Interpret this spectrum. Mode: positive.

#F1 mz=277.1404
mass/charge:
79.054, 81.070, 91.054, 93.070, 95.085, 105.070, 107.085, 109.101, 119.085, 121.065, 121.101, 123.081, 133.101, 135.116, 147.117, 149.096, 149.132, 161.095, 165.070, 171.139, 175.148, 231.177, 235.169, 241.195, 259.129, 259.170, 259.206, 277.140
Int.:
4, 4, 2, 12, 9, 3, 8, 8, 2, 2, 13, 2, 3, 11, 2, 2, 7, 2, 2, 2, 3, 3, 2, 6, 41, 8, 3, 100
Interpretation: Ion formula C14H22NaO4+; adduct and structure open. Another ion of the same compound would help confirm this. Observed at 3.8 min.
Fragment ions: 277.140 C14H22NaO4+ precursor; 259.129 C14H20NaO3+ (H2O lost); 175.148 C13H19+ (CH3NaO4 lost); 171.139 C10H19O2+ (C4H3NaO2 lost); 161.095 C11H13O+ (C3H9NaO3 lost); 149.132 C11H17+ (C3H5NaO4 lost); 149.096 C10H13O+ (C4H9NaO3 lost); 147.117 C11H15+ (C3H7NaO4 lost); 135.116 C10H15+ (C4H7NaO4 lost); 133.101 C10H13+ (C4H9NaO4 lost); 123.081 C8H11O+ (C6H11NaO3 lost); 121.101 C9H13+ (C5H9NaO4 lost); 121.065 C8H9O+ (C6H13NaO3 lost); 119.085 C9H11+ (C5H11NaO4 lost); 109.101 C8H13+ (C6H9NaO4 lost); 107.085 C8H11+ (C6H11NaO4 lost); 105.070 C8H9+ (C6H13NaO4 lost); 95.085 C7H11+ (C7H11NaO4 lost); 93.070 C7H9+ (C7H13NaO4 lost); 91.054 C7H7+ (C7H15NaO4 lost); 81.070 C6H9+ (C8H13NaO4 lost); 79.054 C6H7+ (C8H15NaO4 lost)

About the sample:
Organism: Homo sapiens
Acquired on: Q Exactive
Extract: methanol-water (1:1)
Method: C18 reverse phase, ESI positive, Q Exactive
Clinical group: no disease reported
Material: tooth powder
Data set: phase2 1000 teeth
